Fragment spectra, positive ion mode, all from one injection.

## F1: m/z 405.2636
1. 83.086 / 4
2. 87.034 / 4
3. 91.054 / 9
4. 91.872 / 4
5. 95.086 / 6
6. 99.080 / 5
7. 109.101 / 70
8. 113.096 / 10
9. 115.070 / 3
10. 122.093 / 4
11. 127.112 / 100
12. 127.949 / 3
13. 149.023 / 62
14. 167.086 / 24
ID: C24H37O5+; most likely C24H36O5 as [M+H]+. No structure assigned. Likely class: Benzene and substituted derivatives. Retention time: 11.0 min.
Peak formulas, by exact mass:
  m/z 91.054 C7H7+
  m/z 95.086 C7H11+
  m/z 99.080 C6H11O+
  m/z 109.101 C8H13+
  m/z 113.096 C7H13O+
  m/z 127.112 C8H15O+
  m/z 149.023 C8H5O3+
  m/z 167.086 C13H11+

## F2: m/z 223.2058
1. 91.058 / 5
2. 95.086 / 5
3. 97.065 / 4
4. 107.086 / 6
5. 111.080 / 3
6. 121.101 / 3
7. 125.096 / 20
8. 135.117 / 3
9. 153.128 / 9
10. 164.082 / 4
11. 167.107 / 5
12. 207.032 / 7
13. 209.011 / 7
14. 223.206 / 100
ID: C15H27O+; most likely C15H26O as [M+H]+. No structure assigned. Retention time: 10.9 min.
Peak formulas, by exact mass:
  m/z 95.086 C7H11+
  m/z 97.065 C6H9O+
  m/z 107.086 C8H11+
  m/z 111.080 C7H11O+
  m/z 121.101 C9H13+
  m/z 125.096 C8H13O+ (C7H14 lost)
  m/z 135.117 C10H15+ (C5H12O lost)
  m/z 153.128 C10H17O+ (C5H10 lost)
  m/z 223.206 precursor
Ranked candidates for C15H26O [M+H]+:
  3-heptyl-5,5-dimethylcyclohex-2-en-1-one, CCCCCCCC1=CC(=O)CC(C)(C)C1, p=0.43
  not listed, p=0.57

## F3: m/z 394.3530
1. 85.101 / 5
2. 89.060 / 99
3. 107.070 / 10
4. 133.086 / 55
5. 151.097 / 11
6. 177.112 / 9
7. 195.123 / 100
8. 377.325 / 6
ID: C21H48NO5+; most likely C21H44O5 as [M+NH4]+. No structure assigned. Likely class: Organooxygen compounds. Retention time: 11.1 min.
Peak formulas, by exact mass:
  m/z 85.101 C6H13+
  m/z 107.070 C4H11O3+
  m/z 151.097 C6H15O4+
  m/z 195.123 C8H19O5+
  m/z 377.325 C21H45O5+ (NH3 lost)
Ranked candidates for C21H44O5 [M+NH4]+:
  2-[2-[2-(2-tridecoxyethoxy)ethoxy]ethoxy]ethanol, CCCCCCCCCCCCCOCCOCCOCCOCCO, p=0.13
  2-[2-[2-(2-tridecan-7-yloxyethoxy)ethoxy]ethoxy]ethanol, CCCCCCC(CCCCCC)OCCOCCOCCOCCO, p=0.06
  CCCCCCCCCCCC(C)OCCOCCOCCOCCO (in silico), p=0.04
  not listed, p=0.77

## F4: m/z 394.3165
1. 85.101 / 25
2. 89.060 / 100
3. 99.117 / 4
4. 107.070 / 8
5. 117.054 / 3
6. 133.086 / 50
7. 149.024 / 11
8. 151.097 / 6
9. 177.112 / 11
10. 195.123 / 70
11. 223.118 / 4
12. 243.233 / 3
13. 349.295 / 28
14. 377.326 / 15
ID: C20H44NO6+; most likely C20H40O6 as [M+NH4]+. No structure assigned. Likely class: Carboxylic acids and derivatives. Retention time: 11.0 min.
Peak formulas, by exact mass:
  m/z 85.101 C6H13+
  m/z 89.060 C4H9O2+
  m/z 107.070 C4H11O3+
  m/z 133.086 C6H13O3+
  m/z 151.097 C6H15O4+
  m/z 177.112 C8H17O4+
  m/z 195.123 C8H19O5+
  m/z 349.295 C19H41O5+ (CH3NO lost)
Ranked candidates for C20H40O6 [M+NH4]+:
  CCCCCCCCCCCOCCOCCOCCOCCOC=O (in silico), p=0.11
  CCCCCCCCC=COCCOCCOCCOCCOCCO (in silico), p=0.03
  not listed, p=0.86

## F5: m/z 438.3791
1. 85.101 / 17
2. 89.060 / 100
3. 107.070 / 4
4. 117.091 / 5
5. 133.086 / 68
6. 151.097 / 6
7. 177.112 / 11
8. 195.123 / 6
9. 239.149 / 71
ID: C23H52NO6+; most likely C23H48O6 as [M+NH4]+. No structure assigned. Likely class: Organooxygen compounds. Retention time: 11.1 min.
Peak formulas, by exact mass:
  m/z 85.101 C6H13+
  m/z 117.091 C6H13O2+
  m/z 151.097 C6H15O4+
  m/z 195.123 C8H19O5+
  m/z 239.149 C10H23O6+
Ranked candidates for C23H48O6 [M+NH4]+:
  2-[2-[2-[2-(2-tridecoxyethoxy)ethoxy]ethoxy]ethoxy]ethanol, CCCCCCCCCCCCCOCCOCCOCCOCCOCCO, p=0.30
  not listed, p=0.70

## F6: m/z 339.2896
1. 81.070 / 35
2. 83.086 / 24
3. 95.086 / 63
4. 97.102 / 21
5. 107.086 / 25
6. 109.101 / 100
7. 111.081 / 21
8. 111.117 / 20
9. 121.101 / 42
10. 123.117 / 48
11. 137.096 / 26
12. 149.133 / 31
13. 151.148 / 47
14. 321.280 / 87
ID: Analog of FA 20:2; mass difference +30.0106, +CH2O. (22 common, 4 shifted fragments) So [M+H]+ of C21H38O3. The scaffold is a hypothesis. Retention time: 10.8 min.
Peak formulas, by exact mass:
  m/z 81.070 C6H9+
  m/z 83.086 C6H11+
  m/z 95.086 C7H11+
  m/z 97.102 C7H13+
  m/z 107.086 C8H11+
  m/z 109.101 C8H13+
  m/z 111.081 C7H11O+
  m/z 111.117 C8H15+
  m/z 121.101 C9H13+
  m/z 123.117 C9H15+
  m/z 137.096 C9H13O+
  m/z 149.133 C11H17+
  m/z 151.148 C11H19+
  m/z 321.280 C21H37O2+ (H2O lost)

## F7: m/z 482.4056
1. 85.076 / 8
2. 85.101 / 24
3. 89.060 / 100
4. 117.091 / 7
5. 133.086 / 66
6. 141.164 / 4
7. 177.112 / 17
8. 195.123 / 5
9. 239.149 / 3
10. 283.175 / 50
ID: C25H56NO7+; most likely C25H52O7 as [M+NH4]+. No structure assigned. Likely class: Organooxygen compounds. Retention time: 11.1 min.
Peak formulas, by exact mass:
  m/z 85.101 C6H13+
  m/z 117.091 C6H13O2+
  m/z 195.123 C8H19O5+
  m/z 283.175 C12H27O7+
Ranked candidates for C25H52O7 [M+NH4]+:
  CCCCCCCCCCCCCOCCOCCOCCOCCOCCOCCO, p=0.30
  CC(C)CCCCCCCCCCOCCOCCOCCOCCOCCOCCO, p=0.09
  not listed, p=0.61

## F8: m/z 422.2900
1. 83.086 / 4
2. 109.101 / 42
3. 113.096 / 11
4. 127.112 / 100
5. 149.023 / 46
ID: Best ion formula, uncertain: C24H40NO5+. Retention time: 11.0 min.
Peak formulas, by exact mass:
  m/z 109.101 C8H13+
  m/z 113.096 C7H13O+
  m/z 127.112 C8H15O+
  m/z 149.023 C8H5O3+

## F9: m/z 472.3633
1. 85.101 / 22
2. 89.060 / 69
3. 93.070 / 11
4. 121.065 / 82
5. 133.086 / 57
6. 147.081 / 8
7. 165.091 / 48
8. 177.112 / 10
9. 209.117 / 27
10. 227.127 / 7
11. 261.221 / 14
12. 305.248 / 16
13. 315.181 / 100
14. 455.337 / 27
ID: C26H50NO6+; most likely C26H46O6 as [M+NH4]+. No structure assigned. Likely class: Benzene and substituted derivatives. Retention time: 10.9 min.
Peak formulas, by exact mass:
  m/z 85.101 C6H13+
  m/z 93.070 C7H9+
  m/z 121.065 C8H9O+
  m/z 147.081 C10H11O+
  m/z 165.091 C10H13O2+
  m/z 209.117 C12H17O3+
  m/z 227.127 C12H19O4+
  m/z 315.181 C16H27O6+
  m/z 455.337 C26H47O6+ (NH3 lost)
Ranked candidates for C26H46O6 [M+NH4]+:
  CCCCCCCC(C)(C)c1ccc(OCCOCCOCCOCCOCCO)cc1 (in silico), p=0.07
  CCCCCCCCCCc1ccc(OCCOCCOCCOCCOCCO)cc1 (in silico), p=0.06
  not listed, p=0.87

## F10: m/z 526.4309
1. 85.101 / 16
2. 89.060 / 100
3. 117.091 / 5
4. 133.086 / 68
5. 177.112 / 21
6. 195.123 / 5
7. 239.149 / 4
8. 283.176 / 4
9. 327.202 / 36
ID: C27H60NO8+; most likely C27H56O8 as [M+NH4]+. No structure assigned. Likely class: Organooxygen compounds. Retention time: 11.0 min.
Peak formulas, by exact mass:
  m/z 85.101 C6H13+
  m/z 117.091 C6H13O2+
  m/z 195.123 C8H19O5+
  m/z 239.149 C10H23O6+
  m/z 327.202 C14H31O8+
Ranked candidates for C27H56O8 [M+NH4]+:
  CCCCCCCCCCCCCOCCOCCOCCOCCOCCOCCOCCO, p=0.19
  CCCCCCCCCCCC(C)OCCOCCOCCOCCOCCOCCOCCO (in silico), p=0.10
  not listed, p=0.71

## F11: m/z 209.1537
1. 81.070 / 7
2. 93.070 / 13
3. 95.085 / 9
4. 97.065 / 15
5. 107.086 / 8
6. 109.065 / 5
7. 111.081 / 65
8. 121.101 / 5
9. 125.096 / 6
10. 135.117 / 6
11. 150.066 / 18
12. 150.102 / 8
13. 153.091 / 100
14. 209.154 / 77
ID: Composition C13H21O2+; not identified further. Retention time: 10.8 min.
Peak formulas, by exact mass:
  m/z 81.070 C6H9+
  m/z 93.070 C7H9+
  m/z 95.085 C7H11+
  m/z 97.065 C6H9O+
  m/z 107.086 C8H11+
  m/z 109.065 C7H9O+
  m/z 111.081 C7H11O+ (C6H10O lost)
  m/z 121.101 C9H13+ (C4H8O2 lost)
  m/z 125.096 C8H13O+ (C5H8O lost)
  m/z 135.117 C10H15+ (C3H6O2 lost)
  m/z 153.091 C9H13O2+ (C4H8 lost)
  m/z 209.154 precursor

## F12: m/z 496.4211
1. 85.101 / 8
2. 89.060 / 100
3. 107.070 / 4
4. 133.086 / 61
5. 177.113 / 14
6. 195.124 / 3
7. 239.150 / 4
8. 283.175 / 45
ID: C26H58NO7+; most likely C26H54O7 as [M+NH4]+. No structure assigned. Likely class: Organooxygen compounds. Retention time: 11.3 min.
Peak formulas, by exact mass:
  m/z 85.101 C6H13+
  m/z 283.175 C12H27O7+
Ranked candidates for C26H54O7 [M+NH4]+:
  3,6,9,12,15,18-Hexaoxadotriacontan-1-ol, CCCCCCCCCCCCCCOCCOCCOCCOCCOCCOCCO, p=0.30
  CCCCCCCCCCCCC(C)OCCOCCOCCOCCOCCOCCO (in silico), p=0.07
  not listed, p=0.63

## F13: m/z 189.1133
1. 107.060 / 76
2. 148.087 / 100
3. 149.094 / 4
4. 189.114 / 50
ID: Composition C10H13N4+; not identified further. Retention time: 11.3 min.
Peak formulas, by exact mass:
  m/z 107.060 C6H7N2+ (C4H6N2 lost)
  m/z 148.087 C8H10N3+ (C2H3N lost)
  m/z 189.114 precursor

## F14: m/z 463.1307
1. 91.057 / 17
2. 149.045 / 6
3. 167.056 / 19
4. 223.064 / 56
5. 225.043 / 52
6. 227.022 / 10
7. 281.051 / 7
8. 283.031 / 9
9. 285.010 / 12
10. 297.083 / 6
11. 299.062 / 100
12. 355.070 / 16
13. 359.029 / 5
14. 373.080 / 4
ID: Composition C23H22F3N2O3S+; not identified further. Retention time: 10.9 min.
Peak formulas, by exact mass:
  m/z 91.057 C4H11S+
  m/z 299.062 C16H9F2N2O2+
  m/z 359.029 C17H9F2N2O3S+

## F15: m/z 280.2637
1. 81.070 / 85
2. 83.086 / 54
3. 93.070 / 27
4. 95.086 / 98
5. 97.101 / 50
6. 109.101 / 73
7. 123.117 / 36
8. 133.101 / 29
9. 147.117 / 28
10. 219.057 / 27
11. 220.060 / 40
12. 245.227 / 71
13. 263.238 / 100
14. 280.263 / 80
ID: Composition C18H34NO+; not identified further. Retention time: 11.0 min.
Peak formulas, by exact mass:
  m/z 81.070 C6H9+
  m/z 83.086 C6H11+
  m/z 93.070 C7H9+
  m/z 95.086 C7H11+
  m/z 97.101 C7H13+
  m/z 109.101 C8H13+
  m/z 123.117 C9H15+
  m/z 133.101 C10H13+
  m/z 147.117 C11H15+
  m/z 245.227 C18H29+ (H2O + NH3 lost)
  m/z 263.238 C18H31O+ (NH3 lost)
  m/z 280.263 precursor

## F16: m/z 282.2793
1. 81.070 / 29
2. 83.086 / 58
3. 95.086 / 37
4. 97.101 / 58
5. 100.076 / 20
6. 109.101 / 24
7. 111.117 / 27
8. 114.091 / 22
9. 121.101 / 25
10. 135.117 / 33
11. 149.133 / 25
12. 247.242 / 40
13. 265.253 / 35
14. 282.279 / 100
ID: Composition C18H36NO+; not identified further. Likely class: Fatty Acyls. May be an in-source fragment. Retention time: 11.2 min.
Peak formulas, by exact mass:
  m/z 81.070 C6H9+
  m/z 83.086 C6H11+
  m/z 95.086 C7H11+
  m/z 97.101 C7H13+
  m/z 100.076 C5H10NO+
  m/z 109.101 C8H13+
  m/z 111.117 C8H15+
  m/z 114.091 C6H12NO+
  m/z 121.101 C9H13+
  m/z 135.117 C10H15+
  m/z 149.133 C11H17+
  m/z 247.242 C18H31+ (H2O + NH3 lost)
  m/z 265.253 C18H33O+ (NH3 lost)
  m/z 282.279 precursor

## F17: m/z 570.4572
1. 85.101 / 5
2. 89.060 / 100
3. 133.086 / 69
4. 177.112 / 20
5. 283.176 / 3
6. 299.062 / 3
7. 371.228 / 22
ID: C29H64NO9+; most likely C29H60O9 as [M+NH4]+. No structure assigned. Likely class: Organooxygen compounds. Retention time: 11.0 min.
Peak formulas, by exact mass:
  m/z 85.101 C6H13+
  m/z 89.060 C4H9O2+
  m/z 133.086 C6H13O3+
  m/z 177.112 C8H17O4+
  m/z 371.228 C16H35O9+
Ranked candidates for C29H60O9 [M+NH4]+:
  CCCCCCCCCCCC(C)OCCOCCOCCOCCOCCOCCOCCOCCO, p=0.26
  CCCCCCCCCCCCCOCCOCCOCCOCCOCCOCCOCCOCCO, p=0.14
  CCCCCCCCCCC(CC)OCCOCCOCCOCCOCCOCCOCCOCCO (in silico), p=0.04
  CCCCCCC(CCCCCC)OCCOCCOCCOCCOCCOCCOCCOCCO (in silico), p=0.03
  not listed, p=0.53

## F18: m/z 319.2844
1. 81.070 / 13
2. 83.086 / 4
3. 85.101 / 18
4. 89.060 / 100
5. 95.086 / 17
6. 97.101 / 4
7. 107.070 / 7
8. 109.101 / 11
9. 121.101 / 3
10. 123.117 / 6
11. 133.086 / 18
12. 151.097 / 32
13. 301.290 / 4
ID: Level 3: C18H38O4 | [M+H]+ | Triethylene Glycol Monododecyl Ether or isomer | CCCCCCCCCCCCOCCOCCOCCO Chain, branch and double-bond positions are not determined. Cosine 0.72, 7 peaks. Retention time: 10.9 min.
Peak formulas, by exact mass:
  m/z 85.101 C6H13+
  m/z 97.101 C7H13+
  m/z 107.070 C4H11O3+
  m/z 151.097 C6H15O4+

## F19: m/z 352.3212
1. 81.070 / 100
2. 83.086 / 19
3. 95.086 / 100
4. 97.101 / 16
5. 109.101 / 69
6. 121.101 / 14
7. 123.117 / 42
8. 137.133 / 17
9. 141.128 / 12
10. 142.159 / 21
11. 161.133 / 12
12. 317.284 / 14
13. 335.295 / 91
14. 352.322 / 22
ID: Composition C22H42NO2+; not identified further. Retention time: 11.0 min.
Peak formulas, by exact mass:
  m/z 81.070 C6H9+
  m/z 83.086 C6H11+
  m/z 95.086 C7H11+
  m/z 97.101 C7H13+
  m/z 109.101 C8H13+
  m/z 121.101 C9H13+
  m/z 123.117 C9H15+
  m/z 137.133 C10H17+
  m/z 141.128 C9H17O+
  m/z 161.133 C12H17+
  m/z 317.284 C22H37O+ (H2O + NH3 lost)
  m/z 335.295 C22H39O2+ (NH3 lost)
  m/z 352.322 precursor

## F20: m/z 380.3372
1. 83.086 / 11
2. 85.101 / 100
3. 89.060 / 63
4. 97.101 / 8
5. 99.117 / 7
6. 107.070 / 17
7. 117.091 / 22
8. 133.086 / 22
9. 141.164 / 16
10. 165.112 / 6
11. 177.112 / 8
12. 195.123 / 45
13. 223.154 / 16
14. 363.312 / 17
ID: C20H46NO5+; most likely C20H42O5 as [M+NH4]+. No structure assigned. Likely class: Organooxygen compounds. Retention time: 10.9 min.
Peak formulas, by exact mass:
  m/z 83.086 C6H11+
  m/z 85.101 C6H13+
  m/z 97.101 C7H13+
  m/z 99.117 C7H15+
  m/z 107.070 C4H11O3+
  m/z 117.091 C6H13O2+
  m/z 141.164 C10H21+
  m/z 165.112 C7H17O4+
  m/z 195.123 C8H19O5+
  m/z 223.154 C10H23O5+
  m/z 363.312 C20H43O5+ (NH3 lost)

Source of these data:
Source given for the study: environmental samples
Acquired on: Q Exactive
Method: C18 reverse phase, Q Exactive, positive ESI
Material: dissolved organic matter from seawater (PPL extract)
Extract: solid phase extraction (PPL), methanol
Latitude and longitude as deposited: 18.50 N, 108.50 W
Setting: AMZ
Data set: Lab ETNP 2017 and 2018
